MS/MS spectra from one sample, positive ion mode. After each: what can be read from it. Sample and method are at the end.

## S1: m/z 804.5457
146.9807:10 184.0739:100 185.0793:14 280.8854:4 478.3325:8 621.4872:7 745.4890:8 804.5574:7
[M+H]+ of PC 38:7, C46H78NO8P. (p = 0.93). Retention 7.2 min.

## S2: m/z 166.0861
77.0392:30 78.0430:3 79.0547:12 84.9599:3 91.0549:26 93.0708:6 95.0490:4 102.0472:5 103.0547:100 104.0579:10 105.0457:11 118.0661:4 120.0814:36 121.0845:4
Putatively Phenylalanine (C9H11NO2, [M+H]+): NC(Cc1ccccc1)C(=O)O. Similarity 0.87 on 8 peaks. Retention 0.5 min.
Fragment ions: 77.0392: C6H5+ phenyl; 79.0547: C6H7+ from *c1ccccc1; 91.0549: C7H7+ benzyl/tropylium; 93.0708: C7H9+ from *Cc1ccccc1; 103.0547: C8H7+; 118.0661: C8H8N+; 120.0814: C8H10N+ phenylalanine immonium

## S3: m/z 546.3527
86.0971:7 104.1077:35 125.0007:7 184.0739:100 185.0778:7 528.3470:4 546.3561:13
Level 3: LPC 20:3 | C28H52NO7P | [M+H]+. Double-bond position and branching are not determined. Retention 6.5 min.
Fragment ions: 86.0971: C5H12N+; 104.1077: C5H14NO+; 125.0007: C2H6O4P+; 546.3561: precursor

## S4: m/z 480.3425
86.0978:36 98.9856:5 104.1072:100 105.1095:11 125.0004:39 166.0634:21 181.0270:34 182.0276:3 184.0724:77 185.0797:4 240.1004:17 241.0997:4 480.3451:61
The ion is C24H51NO6P+. Likely class: Glycerophospholipids. (p = 1.00). Retention 6.7 min.
Fragment ions: 86.0978: C5H12N+; 98.9856: H4O4P+; 104.1072: C5H14NO+; 125.0004: C2H6O4P+; 166.0634: C5H13NO3P+; 181.0270: C5H10O5P+; 240.1004: C8H19NO5P+; 480.3451: precursor

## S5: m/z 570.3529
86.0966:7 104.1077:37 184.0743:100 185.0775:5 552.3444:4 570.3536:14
lysophosphatidylcholine; LPC 22:5; C30H52NO7P; [M+H]+. Retention 6.4 min.
Fragment ions: 86.0966: C5H12N+; 104.1077: C5H14NO+; 570.3536: precursor

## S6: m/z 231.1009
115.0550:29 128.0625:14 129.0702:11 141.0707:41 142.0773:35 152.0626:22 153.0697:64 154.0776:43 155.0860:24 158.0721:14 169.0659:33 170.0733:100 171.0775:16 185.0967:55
Likely formula C14H14O3 ([M+H]+, ion C14H15O3+). Likely class: Naphthalenes. (p = 0.94). Retention 5.0 min.
Fragment ions: 115.0550: C9H7+; 128.0625: C10H8+•; 129.0702: C10H9+; 141.0707: C11H9+; 152.0626: C12H8+•; 153.0697: C12H9+; 154.0776: C12H10+•; 155.0860: C12H11+; 169.0659: C12H9O+; 170.0733: C12H10O+•; 185.0967: C13H13O+

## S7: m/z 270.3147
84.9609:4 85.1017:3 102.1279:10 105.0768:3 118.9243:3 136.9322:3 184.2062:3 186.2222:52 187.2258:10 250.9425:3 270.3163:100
The ion is C18H40N+. Likely class: Organonitrogen compounds. (p = 1.00). Retention 6.2 min.
Fragment ions: 85.1017: C6H13+; 102.1279: C6H16N+; 184.2062: C12H26N+; 186.2222: C12H28N+; 270.3163: precursor

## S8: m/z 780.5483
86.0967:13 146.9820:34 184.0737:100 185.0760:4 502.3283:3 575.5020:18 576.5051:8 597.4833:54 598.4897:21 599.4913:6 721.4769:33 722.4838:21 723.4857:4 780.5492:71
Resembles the [M+Na]+ spectrum of PC 34:1 (m/z 782.5670); the precursor differs by -H2. Ion C42H80NNaO8P+, neutral C42H80NO8P. Reads as two fewer hydrogens (one more ring or double bond). The scaffold is a hypothesis. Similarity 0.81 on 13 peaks. Retention 7.3 min.
Fragment ions: 146.9820: C2H5NaO4P+; 502.3283: C24H50NNaO6P+; 575.5020: C35H68NaO4+; 780.5492: precursor

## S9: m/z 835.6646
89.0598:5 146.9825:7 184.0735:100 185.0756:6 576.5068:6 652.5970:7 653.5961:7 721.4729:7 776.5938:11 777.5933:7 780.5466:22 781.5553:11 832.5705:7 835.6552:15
The ion is C47H93N2NaO6P+. Likely class: Sphingolipids. (p = 0.93). Retention 8.9 min.
Fragment ions: 146.9825: C2H5NaO4P+; 653.5961: C41H78N2NaO2+; 776.5938: C44H84NNaO6P+; 777.5933: C43H83N2NaO6P+

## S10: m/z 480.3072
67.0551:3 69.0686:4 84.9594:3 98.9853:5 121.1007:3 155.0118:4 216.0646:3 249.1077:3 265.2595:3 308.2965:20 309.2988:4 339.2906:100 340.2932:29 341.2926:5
Level 3: LPE 18:1 | C23H46NO7P | [M+H]+. The chain is known only by its carbons and double bonds. Retention 6.6 min.
Fragment ions: 98.9853: H4O4P+; 308.2965: C20H38NO+; 339.2906: C21H39O3+

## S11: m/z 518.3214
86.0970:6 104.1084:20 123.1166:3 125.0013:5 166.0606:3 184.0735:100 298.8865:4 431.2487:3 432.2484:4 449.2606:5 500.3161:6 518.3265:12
LPC 18:3, C26H48NO7P, [M+H]+; lysophosphatidylcholine by its class-specific fragments. Retention 6.0 min.
Fragment ions: 86.0970: C5H12N+; 104.1084: C5H14NO+; 125.0013: C2H6O4P+; 500.3161: C26H47NO6P+; 518.3265: precursor

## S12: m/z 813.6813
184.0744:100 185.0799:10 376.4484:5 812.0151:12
[M+H]+ of SM 42:2;O2, C47H93N2O6P. (p = 0.93). Retention 7.2 min.

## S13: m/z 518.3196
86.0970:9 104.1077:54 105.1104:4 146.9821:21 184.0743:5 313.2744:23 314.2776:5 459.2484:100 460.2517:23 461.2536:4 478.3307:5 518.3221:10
C24H50NO7P, seen as [M+Na]+: LPC 16:0. (lysophosphatidylcholine). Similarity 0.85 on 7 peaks. Retention 6.5 min.
Fragment ions: 86.0970: C5H12N+; 104.1077: C5H14NO+; 146.9821: C2H5NaO4P+; 313.2744: C19H37O3+; 459.2484: C21H41NaO7P+; 518.3221: precursor

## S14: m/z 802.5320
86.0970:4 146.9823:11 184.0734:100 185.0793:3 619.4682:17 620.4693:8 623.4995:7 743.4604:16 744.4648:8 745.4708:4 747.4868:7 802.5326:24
The ion is C44H78NNaO8P+. Likely class: Glycerophospholipids. (p = 0.94). Retention 8.7 min.
Fragment ions: 86.0970: C5H12N+; 146.9823: C2H5NaO4P+; 744.4648: C40H68NNaO8P+; 802.5326: precursor

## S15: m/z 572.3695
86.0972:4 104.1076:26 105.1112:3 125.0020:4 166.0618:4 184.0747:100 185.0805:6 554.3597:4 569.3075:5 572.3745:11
Fragments are those of a lysophosphatidylcholine. Mass fits LPC 22:4, C30H54NO7P, as [M+H]+. Retention 6.7 min.
Fragment ions: 86.0972: C5H12N+; 104.1076: C5H14NO+; 572.3745: precursor

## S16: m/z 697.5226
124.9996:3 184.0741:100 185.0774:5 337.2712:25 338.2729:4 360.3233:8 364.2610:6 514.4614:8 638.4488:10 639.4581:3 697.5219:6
The ion is C37H75N2NaO6P+. (p = 0.95). Retention 9.3 min.
Fragment ions: 514.4614: C32H61NNaO2+; 697.5219: precursor

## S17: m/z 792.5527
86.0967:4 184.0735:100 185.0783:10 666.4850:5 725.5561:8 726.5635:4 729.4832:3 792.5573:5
The ion is C45H79NO8P+. Likely class: Glycerophospholipids. (p = 0.95). Retention 8.4 min.

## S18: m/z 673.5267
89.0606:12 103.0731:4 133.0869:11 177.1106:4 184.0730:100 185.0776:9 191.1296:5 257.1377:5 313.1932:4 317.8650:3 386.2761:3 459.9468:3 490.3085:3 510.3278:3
Fragments are those of a sphingomyelin. Mass fits SM 32:2;O2, C37H73N2O6P, as [M+H]+. Only the total of carbons and double bonds is known. Retention 8.6 min.

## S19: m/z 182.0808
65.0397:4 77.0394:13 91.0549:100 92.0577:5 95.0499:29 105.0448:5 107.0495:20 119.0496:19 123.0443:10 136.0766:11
Tyrosine, C9H11NO3, [M+H]+, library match (level 2). SMILES NC(Cc1ccc(O)cc1)C(=O)O. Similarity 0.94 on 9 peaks. Retention 0.4 min.
Fragment ions: 65.0397: C5H5+; 77.0394: C6H5+ phenyl; 91.0549: C7H7+ benzyl/tropylium; 95.0499: C6H7O+ from *c1ccc(O)cc1; 107.0495: C7H7O+ hydroxybenzyl; 119.0496: C8H7O+; 123.0443: C7H7O2+; 136.0766: C8H10NO+ tyrosine immonium

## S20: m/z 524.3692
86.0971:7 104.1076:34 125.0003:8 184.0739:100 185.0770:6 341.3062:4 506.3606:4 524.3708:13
[M+H]+ of LPC 18:0, C26H54NO7P (rule-based lipid annotation). Retention 7.1 min.
Fragment ions: 86.0971: C5H12N+; 104.1076: C5H14NO+; 125.0003: C2H6O4P+; 341.3062: C21H41O3+; 524.3708: precursor

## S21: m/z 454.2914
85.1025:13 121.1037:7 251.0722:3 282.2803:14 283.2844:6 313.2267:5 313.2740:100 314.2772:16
lysophosphatidylethanolamine; LPE 16:0; C21H44NO7P; [M+H]+. The spectrum gives chain length, not branching or attachment site. Retention 6.4 min.
Fragment ions: 85.1025: C6H13+; 282.2803: C18H36NO+; 313.2740: C19H37O3+

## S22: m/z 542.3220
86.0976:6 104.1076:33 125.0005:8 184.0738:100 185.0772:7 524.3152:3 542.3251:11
Lipid: LPC 20:5 (C28H48NO7P, [M+H]+). Retention 6.0 min.
Fragment ions: 86.0976: C5H12N+; 104.1076: C5H14NO+; 125.0005: C2H6O4P+; 542.3251: precursor

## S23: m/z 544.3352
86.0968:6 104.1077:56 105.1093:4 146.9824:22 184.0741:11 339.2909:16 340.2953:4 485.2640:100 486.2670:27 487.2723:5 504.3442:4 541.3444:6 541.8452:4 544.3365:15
Level 3: C26H52NO7P | [M+Na]+ | LPC 18:1 or isomer. The chain is known only by its carbons and double bonds. (lysophosphatidylcholine). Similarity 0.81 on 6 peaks. Retention 6.6 min.
Fragment ions: 86.0968: C5H12N+; 104.1077: C5H14NO+; 146.9824: C2H5NaO4P+; 339.2909: C21H39O3+; 485.2640: C23H43NaO7P+; 544.3365: precursor

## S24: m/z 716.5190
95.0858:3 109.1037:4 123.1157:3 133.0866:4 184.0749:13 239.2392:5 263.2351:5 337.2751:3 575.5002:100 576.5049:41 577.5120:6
The ion is C39H75NO8P+. (p = 1.00). Retention 8.7 min.
Fragment ions: 239.2392: C16H31O+

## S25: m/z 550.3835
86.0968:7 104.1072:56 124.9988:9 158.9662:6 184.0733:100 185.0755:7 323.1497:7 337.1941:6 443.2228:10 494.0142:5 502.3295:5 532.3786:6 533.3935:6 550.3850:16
LPC 20:1, C28H56NO7P, [M+H]+; lysophosphatidylcholine by its class-specific fragments. Retention 7.2 min.
Fragment ions: 86.0968: C5H12N+; 104.1072: C5H14NO+; 502.3295: C26H49NO6P+; 532.3786: C28H55NO6P+; 550.3850: precursor

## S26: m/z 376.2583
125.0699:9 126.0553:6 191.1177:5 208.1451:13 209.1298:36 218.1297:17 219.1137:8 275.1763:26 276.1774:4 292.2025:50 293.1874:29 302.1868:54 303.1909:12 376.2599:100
The ion is C21H34N3O3+. (p = 0.94). Retention 5.6 min.
Fragment ions: 126.0553: C6H8NO2+; 208.1451: C11H18N3O+; 209.1298: C11H17N2O2+; 218.1297: C12H16N3O+; 219.1137: C12H15N2O2+; 275.1763: C16H23N2O2+; 292.2025: C16H26N3O2+; 293.1874: C16H25N2O3+; 302.1868: C17H24N3O2+; 376.2599: precursor

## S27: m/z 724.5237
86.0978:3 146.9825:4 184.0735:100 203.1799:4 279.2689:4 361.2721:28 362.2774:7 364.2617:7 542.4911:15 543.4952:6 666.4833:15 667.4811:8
The ion is C41H75NO7P+. (p = 0.99). Retention 8.8 min.
Fragment ions: 279.2689: C19H35O+; 364.2617: C18H39NO4P+

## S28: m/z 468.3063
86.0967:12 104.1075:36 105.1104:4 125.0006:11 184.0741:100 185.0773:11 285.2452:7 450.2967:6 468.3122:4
Lipid: LPC 14:0 (C22H46NO7P, [M+H]+). Retention 5.9 min.
Fragment ions: 86.0967: C5H12N+; 104.1075: C5H14NO+; 125.0006: C2H6O4P+; 285.2452: C17H33O3+; 468.3122: precursor

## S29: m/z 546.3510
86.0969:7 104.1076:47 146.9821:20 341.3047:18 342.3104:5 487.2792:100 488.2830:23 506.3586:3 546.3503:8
Lipid LPC 18:0 (C26H54NO7P, [M+Na]+), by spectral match. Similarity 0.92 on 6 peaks. Retention 7.1 min.
Fragment ions: 86.0969: C5H12N+; 104.1076: C5H14NO+; 146.9821: C2H5NaO4P+; 341.3047: C21H41O3+; 487.2792: C23H45NaO7P+

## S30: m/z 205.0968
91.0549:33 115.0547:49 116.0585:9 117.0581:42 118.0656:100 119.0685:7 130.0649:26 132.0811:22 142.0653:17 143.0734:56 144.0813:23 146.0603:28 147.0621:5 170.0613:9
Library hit: Tryptophan; C11H12N2O2; [M+H]+; NC(Cc1c[nH]c2ccccc12)C(=O)O. Compound class: Indoles and derivatives. Retention 1.0 min.
Fragment ions: 91.0549: C7H7+; 115.0547: C9H7+; 117.0581: C8H7N+•; 118.0656: C8H8N+ from *c1c[nH]c2ccccc12; 130.0649: C9H8N+ indolylmethyl (quinolinium); 132.0811: C9H10N+ from *Cc1c[nH]c2ccccc12; 142.0653: C10H8N+; 143.0734: C10H9N+•; 144.0813: C10H10N+; 146.0603: C9H8NO+; 170.0613: C11H8NO+

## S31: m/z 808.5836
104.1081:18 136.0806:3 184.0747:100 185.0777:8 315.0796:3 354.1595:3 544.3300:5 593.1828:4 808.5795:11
Fragments are those of a phosphatidylcholine. Mass fits PC 38:5, C46H82NO8P, as [M+H]+. Retention 6.6 min.
Fragment ions: 104.1081: C5H14NO+; 808.5795: precursor

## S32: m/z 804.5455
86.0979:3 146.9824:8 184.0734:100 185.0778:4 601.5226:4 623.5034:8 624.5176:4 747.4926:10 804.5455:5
[M+H]+ of PC 38:7, C46H78NO8P. (p = 0.90). Retention 8.2 min.

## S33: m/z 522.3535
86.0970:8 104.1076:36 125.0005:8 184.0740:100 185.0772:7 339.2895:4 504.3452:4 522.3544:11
LPC 18:1, C26H52NO7P, [M+H]+; lysophosphatidylcholine by its class-specific fragments. The chain is known only by its carbons and double bonds. Retention 6.6 min.
Fragment ions: 86.0970: C5H12N+; 104.1076: C5H14NO+; 125.0005: C2H6O4P+; 522.3544: precursor

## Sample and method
Organism: Homo sapiens
Mass spectrometer: maXis
Preparation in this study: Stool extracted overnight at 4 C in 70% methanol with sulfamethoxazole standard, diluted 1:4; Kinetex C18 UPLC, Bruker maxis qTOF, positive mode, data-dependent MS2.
Clinical group: inflammatory bowel disease
Material: blood serum
Title: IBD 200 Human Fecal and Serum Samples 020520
Keywords: human, fecal, IBD
